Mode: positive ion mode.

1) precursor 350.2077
70.066 49 C4H8N+
72.081 25 C4H10N+
84.045 12 C4H6NO+
84.081 12 C5H10N+
86.097 100 C5H12N+
87.100 15
120.081 29 C8H10N+
121.084 10
157.134 25 C8H17N2O+
158.137 18
Result: Ion C18H28N3O4+, likely [M+H]+ of C18H27N3O4; structure open. Class: Polypeptides. It comes off at 494 s.
Candidates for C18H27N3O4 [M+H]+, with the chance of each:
Leu-Ala-Phe, CC(C)CC(N)C(=O)NC(C)C(=O)NC(Cc1ccccc1)C(=O)O 0.08
Ala-Ile-Phe, CCC(C)C(NC(=O)C(C)N)C(=O)NC(Cc1ccccc1)C(=O)O 0.04
something else 0.88

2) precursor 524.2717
70.066 56 C4H8N+
72.081 13 C4H10N+
86.097 100 C5H12N+
116.071 14 C5H10NO2+
120.081 28 C8H10N+
143.118 34 C7H15N2O+
171.076 38 C7H11N2O3+
228.098 35 C9H14N3O4+
246.109 20 C9H16N3O5+
331.197 27 C14H27N4O5+
Result: Ion C24H38N5O8+, likely [M+H]+ of C24H37N5O8; structure open. Class: Polypeptides. It comes off at 489 s.

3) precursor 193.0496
91.055 88 C7H7+
95.050 82 C6H7O+ loss of C4H2O3
107.050 58 C7H7O+ loss of C3H2O3
123.044 68 C7H7O2+ loss of C3H2O2
133.101 64
137.060 58 C8H9O2+ loss of C2O2
149.079 54
164.047 71 C9H8O3+•
165.055 63 C9H9O3+ loss of CO
193.050 100 precursor
Result: The ion is C10H9O4+. It comes off at 493 s.

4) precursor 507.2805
70.066 21 C4H8N+
72.081 55 C4H10N+
86.097 100 C5H12N+
102.055 13 C4H8NO2+
120.081 45 C8H10N+
166.086 10 C9H12NO2+
201.123 25 C9H17N2O3+
229.118 42 C10H17N2O4+
243.134 9 C11H19N2O4+
279.170 23 C15H23N2O3+
Result: Ion C25H39N4O7+, likely [M+H]+ of C25H38N4O7; structure open. Class: Polypeptides. It comes off at 499 s.

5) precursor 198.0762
71.050 15 C4H7O+
91.055 85 C7H7+
100.040 14 C4H6NO2+ loss of C5H6O2
110.060 37 C6H8NO+ loss of C3H4O3
124.076 49 C7H10NO+ loss of C2H2O3
126.092 35 C7H12NO+ loss of C2O3
128.034 23 C5H6NO3+ loss of C4H6O
152.071 100 C8H10NO2+ loss of CH2O2
170.081 37 C8H12NO3+ loss of CO
198.076 24 precursor
Result: Ion C9H12NO4+, likely [M+H]+ of C9H11NO4; structure open. It comes off at 497 s.

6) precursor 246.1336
70.066 5 C4H8N+
83.086 33 C6H11+
93.070 11 C7H9+
100.040 76 C4H6NO2+
111.081 17 C7H11O+
128.107 32 C7H14NO+
129.091 5 C7H13O2+
182.118 16 C10H16NO2+ loss of CH2O2 + H2O
210.112 5 C11H16NO3+ loss of 2 H2O
228.123 100 C11H18NO4+ loss of H2O
Result: Ion C11H20NO5+, likely [M+H]+ of C11H19NO5; structure open. Class: Fatty Acyls. It comes off at 505 s.
Candidates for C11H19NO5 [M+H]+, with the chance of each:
O=C(O)CCCCCCNC(=O)CCC(=O)O (in silico) 0.14
6-(3-carboxypropanoylamino)-2-methylhexanoic acid, CC(CCCCNC(=O)CCC(=O)O)C(=O)O 0.05
something else 0.81

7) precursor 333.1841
107.086 49 C8H11+
121.101 79 C9H13+
149.133 100 C11H17+
183.120 30 C11H19S+
194.154 36 C12H20NO+
252.142 31 C14H22NOS+ loss of CH7NO3
270.152 27 C14H24NO2S+ loss of CH5NO2
298.147 28 C15H24NO3S+ loss of H2O + NH3
315.174 28 C15H27N2O3S+ loss of H2O
333.183 28 precursor
Result: Ion C15H29N2O4S+, likely [M+H]+ of C15H28N2O4S; structure open. Class: Carboxylic acids and derivatives. It comes off at 504 s.

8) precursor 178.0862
91.055 4 C7H7+ loss of C3H5NO2
115.054 4 C9H7+ loss of CH5NO2
118.065 9 C8H8N+ loss of C2H4O2
119.049 4 C8H7O+ loss of C2H5NO
132.045 24 C8H6NO+ loss of C2H6O
132.081 43 C9H10N+ loss of CH2O2
136.076 11 C8H10NO+ loss of C2H2O
142.065 8 C10H8N+ loss of 2 H2O
160.076 100 C10H10NO+ loss of H2O
178.086 15 precursor
Result: The ion is C10H12NO2+. It comes off at 502 s.

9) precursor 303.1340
79.055 6 C6H7+
95.061 5 C5H7N2+
103.055 24 C8H7+
107.049 15 C7H7O+
131.049 13 C9H7O+
137.071 29 C7H9N2O+
155.081 8 C7H11N2O2+
243.113 5 C14H15N2O2+ loss of C2H4O2
285.123 36 C16H17N2O3+ loss of H2O
303.134 100 precursor
Result: Ion C16H19N2O4+, likely [M+H]+ of C16H18N2O4; structure open. It comes off at 496 s.

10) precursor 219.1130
72.045 3
91.055 4
109.029 4
120.081 100 C8H10N+ loss of C4H5NO2
128.058 4
146.096 12 C10H12N+ loss of C2H3NO2
160.076 5 C10H10NO+ loss of C2H5NO
174.091 5 C11H12NO+ loss of CH3NO
191.118 10 C11H15N2O+ loss of CO
219.113 17 precursor
Result: The ion is C12H15N2O2+. Class: Carboxylic acids and derivatives. It comes off at 505 s.
Candidates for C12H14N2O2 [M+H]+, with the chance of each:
Cyclo(L-Phe-Ala), CC1NC(=O)C(Cc2ccccc2)NC1=O 0.46
something else 0.54

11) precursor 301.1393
70.066 38 C4H8N+
80.050 35 C5H6N+
81.070 29 C6H9+
96.081 7 C6H10N+
114.055 11 C5H8NO2+
116.071 67 C5H10NO2+
124.076 85 C7H10NO+
142.086 100 C7H12NO2+
160.097 20 C7H14NO3+
301.139 22 precursor
Result: Ion C13H21N2O6+, likely [M+H]+ of C13H20N2O6; structure open. It comes off at 487 s.

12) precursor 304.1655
70.066 4 C4H8N+
72.081 95 C4H10N+ valine immonium
86.097 4 C5H12N+
127.087 5 C6H11N2O+
144.081 5 C10H10N+
146.060 27 C9H8NO+
159.092 7 C10H11N2+ tryptophan immonium
188.071 100 C11H10NO2+ from *C(Cc1c[nH]c2ccccc12)C(=O)O
205.097 66 C11H13N2O2+ from *NC(Cc1c[nH]c2ccccc12)C(=O)O
304.165 17 precursor
Result: [M+H]+ of Val-trp (C16H21N3O3); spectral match. C(=O)(O)C(Cc1c[nH]c2ccccc12)NC(=O)C(N)C(C)C Isomers are not excluded. Class: Carboxylic acids and derivatives. It comes off at 475 s.

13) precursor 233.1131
70.066 8 C4H8N+
86.097 8
90.055 34 C3H8NO2+
98.060 100 C5H8NO+
110.060 15 C6H8NO+
138.055 14
144.066 66 C6H10NO3+ loss of C3H7NO2
170.081 62 C8H12NO3+ loss of CH5NO2
216.087 9 C9H14NO5+ loss of NH3
233.113 20 precursor
Result: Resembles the [M+H]+ spectrum of Gamma-Glutamylalanine (CC(NC(=O)CCC(N)C(=O)O)C(=O)O, m/z 219.0975); the precursor differs by +CH2. That gives C9H16N2O5 ([M+H]+). The scaffold is a hypothesis. It comes off at 478 s.

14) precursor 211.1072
70.066 14 C4H8N+
94.066 8 C6H8N+
98.060 9 C5H8NO+
137.107 35 C8H13N2+ loss of C2H2O3
147.092 11 C9H11N2+ loss of CH2O2 + H2O
165.102 12 C9H13N2O+ loss of CH2O2
183.113 77 C9H15N2O2+ loss of CO
183.148 10
193.097 13 C10H13N2O2+ loss of H2O
211.108 100 precursor
Result: The ion is C10H15N2O3+. Class: Carboxylic acids and derivatives. It comes off at 482 s.

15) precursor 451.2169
70.066 40 C4H8N+
72.081 39 C4H10N+
84.045 8 C4H6NO+
84.081 9 C5H10N+
86.097 100 C5H12N+
120.081 78 C8H10N+
136.076 11 C8H10NO+
166.086 16 C9H12NO2+
200.139 9 C9H18N3O2+
223.107 12 C11H15N2O3+
Result: Ion C21H31N4O7+, likely [M+H]+ of C21H30N4O7; structure open. Class: Polypeptides. It comes off at 487 s.
Candidates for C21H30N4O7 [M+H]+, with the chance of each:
CCC(C)C(NC(=O)C(CC(=O)O)NC(=O)CNC(=O)C(N)Cc1ccccc1)C(=O)O (in silico) 0.12
CC(C)CC(NC(=O)C(CC(=O)O)NC(=O)CNC(=O)C(N)Cc1ccccc1)C(=O)O (in silico) 0.03
something else 0.85

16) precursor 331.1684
70.066 17 C4H8N+
84.081 17 C5H10N+
86.097 21 C5H12N+
107.086 23 C8H11+
147.117 28 C11H15+
165.127 100 C11H17O+
193.122 12 C12H17O2+
286.147 11 C14H24NO3S+ loss of CH3NO
314.142 21 C15H24NO4S+ loss of NH3
331.169 28 precursor
Result: The ion is C15H27N2O4S+. It comes off at 498 s.

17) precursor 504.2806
70.066 100 C4H8N+
84.045 24 C4H6NO+
86.097 73 C5H12N+
102.055 18 C4H8NO2+
120.081 39 C8H10N+
186.091 17 C12H12NO+
188.071 15 C11H10NO2+
229.155 82 C11H21N2O3+
230.129 22 C13H16N3O+
231.113 19 C13H15N2O2+
Result: Ion C25H38N5O6+, likely [M+H]+ of C25H37N5O6; structure open. It comes off at 496 s.

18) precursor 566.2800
70.066 83 C4H8N+
72.081 55 C4H10N+
84.045 17 C4H6NO+
84.081 15 C5H10N+
86.097 100 C5H12N+
102.055 14 C4H8NO2+
110.072 15 C5H8N3+
120.081 64 C8H10N+
136.076 78 C8H10NO+
336.119 14 C15H18N3O6+
Result: Ion C26H40N5O9+, likely [M+H]+ of C26H39N5O9; structure open. It comes off at 488 s.

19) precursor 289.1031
70.029 13 C3H4NO+
70.066 19 C4H8N+
82.029 17 C4H4NO+
84.081 19 C5H10N+
86.097 14 C5H12N+
96.045 19 C5H6NO+
102.055 13 C4H8NO2+
126.055 17 C6H8NO2+
130.086 31 C6H12NO2+
144.066 100 C6H10NO3+
Result: The ion is C11H17N2O7+. It comes off at 473 s.

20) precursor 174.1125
82.029 5 C4H4NO+ loss of C4H12O2
100.040 3
100.076 100 C5H10NO+ loss of C3H6O2
101.024 13 C4H5O3+ loss of C4H11N
114.055 3
115.076 8 C6H11O2+ loss of C2H5NO
118.065 2
128.034 9
128.053 4
146.060 6
Result: Ion C8H16NO3+, likely [M+H]+ of C8H15NO3; structure open. It comes off at 495 s.

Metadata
Organism or sample type: Streptomyces clavuligerus
Run details: strain: ATCC 27064
Project: Streptomyces clavuligerus Lab
Keywords: Specialized metabolites
